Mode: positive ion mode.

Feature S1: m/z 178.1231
58.0655	22	C3H8N+
69.0706	3	C5H9+
70.0654	18	C4H8N+
72.0814	2
77.0229	4
84.0809	12	C5H10N+ loss of C6H6O
86.0965	23	C5H12N+ loss of C6H4O
88.0223	8
91.0542	11	C7H7+ loss of C4H9NO
119.0492	52	C8H7O+ loss of C3H9N
120.0525	6
129.1022	7
130.0878	2
132.0827	4
147.1145	6
154.9437	3
155.9768	7
172.9531	11
174.9852	9
178.1226	100	C11H16NO+ (precursor)
Ion formula C11H16NO+; adduct and structure open. Likely class: Benzene and substituted derivatives. (p = 0.99). Observed at 65 s.
Chance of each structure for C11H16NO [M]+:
- (2-formylphenyl)methyl-trimethylazanium, C[N+](C)(C)Cc1ccccc1C=O, p=0.28
- (3-formylphenyl)methyl-trimethylazanium, C[N+](C)(C)Cc1cccc(C=O)c1, p=0.22
- trimethyl(phenacyl)azanium, C[N+](C)(C)CC(=O)c1ccccc1, p=0.10
- something else, p=0.40

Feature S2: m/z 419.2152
60.0448	19	C2H6NO+
70.0654	6	C4H8N+
72.0810	10	C4H10N+
74.0603	9	C3H8NO+
84.0445	9	C4H6NO+
86.0964	39	C5H12N+
87.0563	4
102.0549	43	C4H8NO2+
110.0712	5	C5H8N3+
128.0719	3
129.0661	6	C5H9N2O2+
132.0813	5	C9H10N+
132.1021	44	C6H14NO2+
155.0815	22	C7H11N2O2+
155.1198	5
159.0787	3
171.0787	4
173.0922	65	C7H13N2O3+
173.1285	55	C8H17N2O2+
174.0961	6
174.1344	4
187.0898	5
188.0710	6	C11H10NO2+
199.0713	6	C8H11N2O4+
201.0872	53	C8H13N2O4+
201.1236	35	C9H17N2O3+
202.0913	5
202.1295	4
217.0854	4	C13H13O3+
219.1339	100	C9H19N2O4+
220.1371	10
229.1210	3
260.1402	5	C14H18N3O2+
270.1079	7	C11H16N3O5+
288.1237	14	C16H18NO4+
401.2049	5	C17H29N4O7+ loss of H2O
C17H31N4O8+; most likely C17H30N4O8 as [M+H]+. No structure assigned. Likely class: Polypeptides. (p = 0.95). Observed at 66 s.

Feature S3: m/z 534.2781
55.0551	4
70.0660	3
72.0810	90	C4H10N+
73.0850	3
86.0965	38	C5H12N+
87.0561	3
102.0549	13	C4H8NO2+
155.1198	4
173.1285	71	C8H17N2O2+
174.1320	8
183.1159	5	C14H15+
199.0716	9	C8H11N2O4+
201.0977	4
201.1236	100	C9H17N2O3+
202.1271	12
217.0819	5	C8H13N2O5+
219.1339	6	C9H19N2O4+
229.1181	54	C10H17N2O4+
230.1219	6
266.1539	3
288.1544	11	C12H22N3O5+
298.1389	34	C13H20N3O5+
299.1422	6
306.1646	9	C12H24N3O6+
312.1598	3
316.1497	28	C13H22N3O6+
317.1591	5	C15H25O7+
383.2290	7
401.2390	6
411.2241	13
429.2423	4
C22H40N5O10+; most likely C22H39N5O10 as [M+H]+. No structure assigned. (p = 0.99). Observed at 79 s.
Chance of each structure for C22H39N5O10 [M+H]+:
- CC(C)CC(NC(=O)C(CO)NC(=O)C(CCC(=O)O)NC(=O)C(N)C(C)C)C(=O)NC(CO)C(=O)O (in silico), p=0.06
- CCC(C)C(NC(=O)C(CO)NC(=O)C(CCC(=O)O)NC(=O)C(N)C(C)C)C(=O)NC(CO)C(=O)O (in silico), p=0.04
- something else, p=0.90

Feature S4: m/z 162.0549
80.9451	10
84.9596	5
85.0284	3
91.0541	3
92.0492	3
98.9553	4
116.9661	27
118.0653	5	C8H8N+ loss of CO2
120.0445	100	C7H6NO+ loss of C2H2O
121.0285	16	C7H5O2+ loss of C2H3N
121.0477	10
136.0755	4
138.9862	6
139.9823	72
162.0549	29	C9H8NO2+ (precursor)
Ion formula C9H8NO2+; adduct and structure open. May be an in-source fragment. (p = 0.98). Observed at 75 s.

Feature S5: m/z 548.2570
60.0448	10	C2H6NO+
84.0444	31	C4H6NO+
86.0964	55	C5H12N+
102.0550	100	C4H8NO2+
103.0594	4
106.0499	5	C3H8NO3+
126.0550	6	C6H8NO2+
130.0500	19	C5H8NO3+
132.1021	53	C6H14NO2+
148.0609	4
155.0815	57	C7H11N2O2+
155.1198	4
156.0855	4
171.0764	21	C7H11N2O3+
173.0922	53	C7H13N2O3+
173.1284	20	C8H17N2O2+
174.0953	4
183.0766	59	C8H11N2O3+
184.0797	6
189.0872	7	C7H13N2O4+
199.0716	24	C8H11N2O4+
201.0872	34	C8H13N2O4+
201.1237	9	C9H17N2O3+
202.0905	4
217.0818	21	C8H13N2O5+
219.1338	38	C9H19N2O4+
220.1369	4
266.1539	6	C18H20NO+
284.1282	8	C17H18NO3+
312.1229	15
312.1591	7	C19H22NO3+
330.1338	15
330.1702	7	C19H24NO4+
348.1765	4	C14H26N3O7+
381.1418	5
399.1501	10	C16H23N4O8+
C22H38N5O11+; most likely C22H37N5O11 as [M+H]+. No structure assigned. (p = 0.99). Observed at 88 s.
Chance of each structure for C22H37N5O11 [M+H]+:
- CC(C)CC(NC(=O)C(CO)NC(=O)C(CCC(=O)O)NC(=O)C(C)NC(=O)C(N)CCC(=O)O)C(=O)O (in silico), p=0.15
- something else, p=0.85

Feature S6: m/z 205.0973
118.0651	8	C8H8N+ loss of C3H5NO2
132.0808	5	C9H10N+ loss of C2H3NO2
144.0808	12	C10H10N+ loss of CH3NO2
146.0601	79	C9H8NO+ loss of C2H5NO
147.0636	9
159.0916	9	C10H11N2+ loss of CH2O2
170.0599	4	C11H8NO+ loss of H2O + NH3
188.0707	100	C11H10NO2+ loss of NH3
189.0740	16
Putatively Tryptophan (C11H12N2O2, [M+H]+): NC(Cc1c[nH]c2ccccc12)C(=O)O The spectrum does not separate it from O=C(O)CNCc1c[nH]c2ccccc12. Belongs to Organoheterocyclic compounds / Indoles and derivatives. Observed at 74 s.

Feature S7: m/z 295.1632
70.0654	4
72.0810	4	C4H10N+
84.0808	4	C5H10N+
86.0965	100	C5H12N+
87.0997	6
120.0808	12	C8H10N+
122.0713	3
136.0759	12	C8H10NO+
164.0930	9	C6H14NO4+
165.0545	5	C9H9O3+
166.0864	3
182.0814	9	C9H12NO3+
C15H23N2O4+; most likely C15H22N2O4 as [M+H]+. No structure assigned. (p = 0.71). Observed at 84 s.

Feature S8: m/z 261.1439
84.0444	32	C4H6NO+
86.0964	100	C5H12N+
87.0997	6
130.0500	14	C5H8NO3+
132.1020	64	C6H14NO2+
133.1054	5
198.1126	14	C10H16NO3+ loss of CH5NO2
244.1175	11	C11H18NO5+ loss of NH3
261.1443	13	C11H21N2O5+ (precursor)
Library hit: gamma-Glutamylleucine; C11H20N2O5; [M+H]+; CC(C)CC(N=C(O)CCC(N)C(=O)O)C(=O)O. Isomers are not excluded. Observed at 65 s.

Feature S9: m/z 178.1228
58.0656	22	C3H8N+
70.0653	8	C4H8N+
84.0809	9	C5H10N+ loss of C6H6O
86.0965	9	C5H12N+ loss of C6H4O
88.0218	6
91.0542	12	C7H7+ loss of C4H9NO
119.0492	58	C8H7O+ loss of C3H9N
120.0527	6
120.0809	68	C8H10N+ loss of C3H6O
121.0662	3
129.1039	3
155.9750	4
160.0755	14
172.9527	6
174.9852	5
178.1226	100	C11H16NO+ (precursor)
Ion formula C11H16NO+; adduct and structure open. (p = 0.98). Observed at 88 s.
Chance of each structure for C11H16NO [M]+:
- trimethyl(phenacyl)azanium, C[N+](C)(C)CC(=O)c1ccccc1, p=0.39
- something else, p=0.61

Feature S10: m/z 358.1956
70.0654	52	C4H8N+
72.0810	11	C4H10N+
84.0444	10	C4H6NO+
84.0816	6	C5H10N+
86.0964	100	C5H12N+
87.1006	3
102.0560	4	C4H8NO2+
102.0922	4
110.0725	4
116.0720	17
129.1026	6	C6H13N2O+
132.1020	23	C6H14NO2+
133.0608	8	C4H9N2O3+
179.0362	4
181.0972	23	C9H13N2O2+
183.1518	5
185.1673	5
199.1805	29	C11H23N2O+
209.0925	15	C10H13N2O3+
215.1385	7	C10H19N2O3+
227.1754	9	C12H23N2O2+
229.1543	6	C11H21N2O3+
243.1373	6
245.1127	15	C10H17N2O5+
294.1474	3
C16H28N3O6+; most likely C16H27N3O6 as [M+H]+. No structure assigned. Likely class: Carboxylic acids and derivatives. (p = 0.99). Observed at 70 s.
Chance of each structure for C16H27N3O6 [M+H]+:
- Pro-Glu-Ile, CCC(C)C(NC(=O)C(CCC(=O)O)NC(=O)C1CCCN1)C(=O)O, p=0.12
- Glu-Ile-Pro, CCC(C)C(NC(=O)C(N)CCC(=O)O)C(=O)N1CCCC1C(=O)O, p=0.03
- something else, p=0.85

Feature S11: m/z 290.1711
56.0500	9	C3H6N+
60.0451	7	C2H6NO+
70.0654	40	C4H8N+
72.0810	26	C4H10N+
74.0602	77	C3H8NO+
84.0445	25	C4H6NO+
84.0815	17	C5H10N+
85.0292	14	C4H5O2+
86.0606	7	C4H8NO+
86.0964	100	C5H12N+
87.1001	4
88.0400	5	C3H6NO2+
102.0550	4	C4H8NO2+
110.0725	22
113.0719	12	C5H9N2O+
116.0716	6	C5H10NO2+
120.0122	4
120.0820	17	C8H10N+
129.1039	6
130.0512	5	C5H8NO3+
130.0876	5	C6H12NO2+
131.0815	52	C5H11N2O2+
132.1020	48	C6H14NO2+
136.0770	6	C8H10NO+
138.0564	4
143.1180	39	C7H15N2O+
151.0409	17
152.9925	5
156.0785	10
159.0785	73
165.0193	6
171.1144	4
189.1232	55	C8H17N2O3+
245.0958	4
273.1260	7
290.1751	4
C12H24N3O5+; most likely C12H23N3O5 as [M+H]+. No structure assigned. Likely class: Carboxylic acids and derivatives. (p = 0.98). Observed at 80 s.
Chance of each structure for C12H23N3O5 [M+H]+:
- Thr-Gly-Leu, CC(C)CC(NC(=O)CNC(=O)C(N)C(C)O)C(=O)O, p=0.29
- Thr-Gly-Ile, CCC(C)C(NC(=O)CNC(=O)C(N)C(C)O)C(=O)O, p=0.13
- something else, p=0.58

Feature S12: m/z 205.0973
118.0651	8	C8H8N+ loss of C3H5NO2
132.0809	5	C9H10N+ loss of C2H3NO2
144.0809	12	C10H10N+ loss of CH3NO2
146.0601	75	C9H8NO+ loss of C2H5NO
147.0635	9
159.0916	8	C10H11N2+ loss of CH2O2
170.0599	4	C11H8NO+ loss of H2O + NH3
178.0499	22
188.0707	100	C11H10NO2+ loss of NH3
189.0740	17
C11H12N2O2, seen as [M+H]+. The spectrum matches Tryptophan, NC(Cc1c[nH]c2ccccc12)C(=O)O (MSI level 2). Alternative with the same formula: O=C(O)CNCc1c[nH]c2ccccc12. Compound class: Organoheterocyclic compounds > Indoles and derivatives. Observed at 84 s.

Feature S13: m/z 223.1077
70.0654	4	C4H8N+
84.0446	3
84.0808	4	C5H10N+
86.0964	8	C5H12N+
120.0808	100	C8H10N+ phenylalanine immonium
121.0843	10
126.0550	4
138.0550	4
155.9747	7
165.0552	4	C9H9O3+ loss of C2H6N2
166.0862	51	C9H12NO2+ (piece *NC(Cc1ccccc1)C(=O)O)
167.0899	6
177.1024	18	C10H13N2O+ loss of CH2O2
177.9563	4
200.9726	7
223.1084	4	C11H15N2O3+ (precursor)
Putatively Glycyl-L-phenylalanine (C11H14N2O3, [M+H]+): NCC(=O)NC(Cc1ccccc1)C(=O)O. Belongs to Carboxylic acids and derivatives. Observed at 63 s.

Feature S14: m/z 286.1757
70.0654	100	C4H8N+
71.0687	5
72.0810	8	C4H10N+
86.0964	13	C5H12N+
116.0706	13	C5H10NO2+
127.0867	52	C6H11N2O+
128.0902	4
129.1022	3
142.1227	5	C8H16NO+
143.1176	6	C7H15N2O+
155.0815	40	C7H11N2O2+
156.0854	4
175.1191	3
206.1176	6	C12H16NO2+ loss of CH8N2O2
229.1544	10	C11H21N2O3+ loss of C2H3NO
286.1751	14	C13H24N3O4+ (precursor)
C13H24N3O4+; most likely C13H23N3O4 as [M+H]+. No structure assigned. (p = 0.98). Observed at 89 s.
Chance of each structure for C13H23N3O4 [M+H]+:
- Gly-Pro-Ile, CCC(C)C(NC(=O)C1CCCN1C(=O)CN)C(=O)O, p=0.16
- Gly-Pro-Leu, CC(C)CC(NC(=O)C1CCCN1C(=O)CN)C(=O)O, p=0.10
- something else, p=0.74

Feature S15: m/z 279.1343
56.0503	4
70.0654	40	C4H8N+
72.0810	21	C4H10N+
84.0452	6	C4H6NO+
84.0809	11	C5H10N+
86.0965	26	C5H12N+
87.0552	14
88.0402	4
91.0552	5	C7H7+
110.0724	6
114.0565	4
115.0502	10
116.0707	99	C5H10NO2+
117.0744	7
119.0508	4
120.0809	100	C8H10N+
121.0855	4
128.1085	6
129.1039	7
130.0878	5
136.0759	94	C8H10NO+
137.0793	10
149.0253	5
160.0790	21
166.0861	56
174.9717	4
177.1024	15
200.0735	4
216.1249	4
221.0222	6
223.1116	6
235.1122	6
244.1211	4
244.1699	4
262.1323	7
279.1373	17	C14H19N2O4+ (precursor)
Tentative: tyrosyl-proline (C14H18N2O4, [M+H]+), C(c1ccc(O)cc1)C(N)C(=O)N1CCCC1C(=O)O, or a close isomer. Class: Organic acids and derivatives / Carboxylic acids and derivatives. Observed at 66 s.

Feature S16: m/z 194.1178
58.0656	17	C3H8N+
70.0660	9	C4H8N+
84.0810	6	C5H10N+
86.0965	9	C5H12N+
93.0703	2
107.0503	4	C7H7O+ loss of C4H9NO
109.9587	5
120.0821	4	C8H10N+ loss of C3H6O2
129.1033	3
135.0442	54	C8H7O2+ loss of C3H9N
136.0490	3
170.9756	4
172.9529	5
175.1209	2
178.1250	3
194.1177	100	C11H16NO2+ (precursor)
C11H16NO2+; most likely C11H15NO2 as [M+H]+. No structure assigned. (p = 0.95). Observed at 84 s.
Chance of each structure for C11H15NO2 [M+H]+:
- Butyl 4-aminobenzoate, CCCCOC(=O)c1ccc(N)cc1, p=0.38
- something else, p=0.62

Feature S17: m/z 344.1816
70.0654	68	C4H8N+
71.0693	4
72.0810	100	C4H10N+
84.0453	7	C4H6NO+
84.0816	4	C5H10N+
86.0964	43	C5H12N+
88.0401	4
102.0549	5	C4H8NO2+
102.0926	4
116.0706	47	C5H10NO2+
117.0751	4
118.0862	6	C5H12NO2+
125.0726	4
129.1041	4
132.1021	5	C6H14NO2+
136.0759	47	C8H10NO+
167.0841	4
183.1132	7	C9H15N2O2+
185.0921	26	C8H13N2O3+
185.1677	4
187.0894	4
199.1834	4
201.1235	11	C9H17N2O3+
211.1084	5	C10H15N2O3+
213.0903	13	C14H13O2+
215.1388	9	C10H19N2O3+
217.1549	5	C10H21N2O3+
228.1349	5	C10H18N3O3+
229.1185	31	C10H17N2O4+
229.1582	24
230.1613	3
233.0955	4
239.1389	6	C12H19N2O3+
267.1338	6	C13H19N2O4+ loss of C2H7NO2
309.1485	8
344.1836	7	C15H26N3O6+ (precursor)
C15H26N3O6+; most likely C15H25N3O6 as [M+H]+. No structure assigned. Likely class: Carboxylic acids and derivatives. (p = 0.97). Observed at 76 s.

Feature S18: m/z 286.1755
70.0654	75	C4H8N+
71.0687	3
72.0810	16	C4H10N+
84.0806	3	C5H10N+
86.0965	15	C5H12N+
116.0707	6	C5H10NO2+
127.0867	100	C6H11N2O+
128.0707	3
128.0901	7
143.1180	12
155.0815	60	C7H11N2O2+
156.0856	5
171.1126	5
173.0919	4	C7H13N2O3+
229.1544	22	C11H21N2O3+ loss of C2H3NO
230.1581	3
269.1487	4
286.1751	10	C13H24N3O4+ (precursor)
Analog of diprotin A (CCC(C)C(N)C(=O)N1CCCC1C(=O)NC(C(=O)O)C(C)CC); mass difference -56.0626, -C4H8. (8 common, 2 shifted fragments) Formula C13H23N3O4, [M+H]+. The link is tentative. Observed at 67 s.

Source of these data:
Organism or sample type: Mus musculus
Mass spectrometer: Q-Exactive
Preparation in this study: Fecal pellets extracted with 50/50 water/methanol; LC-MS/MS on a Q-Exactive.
Setting: In chamber
Latitude and longitude as deposited: 32.84 N, 117.26 W
Material: feces
Treatment: intermittent hypoxia (IHH)
Extract: 50/50 water/methanol
Medium: high-fat diet
Dose: 6 weeks
Genotype: LDLR knockout
Cage: 6
Time: collection 5
Dataset: Mouse Fecal Metabolites
